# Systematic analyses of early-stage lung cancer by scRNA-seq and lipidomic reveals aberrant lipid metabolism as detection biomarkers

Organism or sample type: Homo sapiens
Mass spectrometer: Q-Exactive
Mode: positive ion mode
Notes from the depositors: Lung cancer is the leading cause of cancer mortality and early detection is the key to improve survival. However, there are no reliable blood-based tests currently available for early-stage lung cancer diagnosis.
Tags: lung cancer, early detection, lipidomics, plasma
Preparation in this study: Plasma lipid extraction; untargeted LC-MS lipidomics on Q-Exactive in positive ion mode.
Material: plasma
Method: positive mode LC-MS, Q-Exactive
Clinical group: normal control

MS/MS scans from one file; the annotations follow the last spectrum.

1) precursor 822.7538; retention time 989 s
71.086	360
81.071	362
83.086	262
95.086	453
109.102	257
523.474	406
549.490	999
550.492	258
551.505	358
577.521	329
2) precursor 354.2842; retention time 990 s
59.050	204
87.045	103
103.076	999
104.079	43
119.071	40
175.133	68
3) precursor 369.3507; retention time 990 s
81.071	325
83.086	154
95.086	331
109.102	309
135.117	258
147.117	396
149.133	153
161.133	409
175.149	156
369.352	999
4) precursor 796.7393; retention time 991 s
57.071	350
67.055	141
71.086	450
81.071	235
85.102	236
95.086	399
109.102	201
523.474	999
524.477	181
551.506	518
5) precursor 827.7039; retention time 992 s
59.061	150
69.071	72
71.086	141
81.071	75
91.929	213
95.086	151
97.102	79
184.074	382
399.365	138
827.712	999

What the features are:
1 (822.7538): Lipid: TG 48:1 (C51H96O6, [M+NH4]+).
Annotated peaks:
- 577.521 = C37H69O4+
- 551.505 = C35H67O4+
- 549.490 = C35H65O4+
- 523.474 = C33H63O4+
- 109.102 = C8H13+
- 95.086 = C7H11+
- 83.086 = C6H11+
- 81.071 = C6H9+
- 71.086 = C5H11+
2 (354.2842): Ion C17H40NO6+, likely [M+NH4]+ of C17H36O6; structure open. Likely class: Organooxygen compounds. (p = 0.95).
Annotated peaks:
- 175.133 = C9H19O3+
- 119.071 = C5H11O3+
- 103.076 = C5H11O2+
- 87.045 = C4H7O2+
- 59.050 = C3H7O+
Structure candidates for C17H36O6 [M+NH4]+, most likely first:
- CCCCOCCOCCOCOCCOCCOCCCC 42%
- other 58%
3 (369.3507): The ion is C27H45+. Possibly formed in the source. (p = 1.00).
Annotated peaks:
- 369.352 = precursor
- 175.149 = C13H19+
- 161.133 = C12H17+
- 149.133 = C11H17+
- 147.117 = C11H15+
- 135.117 = C10H15+
- 109.102 = C8H13+
- 95.086 = C7H11+
- 83.086 = C6H11+
- 81.071 = C6H9+
4 (796.7393): Level 3: TG 46:0 | C49H94O6 | [M+NH4]+.
Annotated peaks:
- 551.506 = C35H67O4+
- 523.474 = C33H63O4+
- 109.102 = C8H13+
- 95.086 = C7H11+
- 85.102 = C6H13+
- 81.071 = C6H9+
- 71.086 = C5H11+
- 67.055 = C5H7+
- 57.071 = C4H9+
5 (827.7039): [M+H]+ of SM 43:2;O2, C48H95N2O6P (rule-based lipid annotation). Only the total of carbons and double bonds is known.
Annotated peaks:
- 827.712 = precursor
- 399.365 = C28H47O+
- 97.102 = C7H13+
- 95.086 = C7H11+
- 81.071 = C6H9+
- 71.086 = C5H11+
- 69.071 = C5H9+
- 59.061 = C2H7N2+
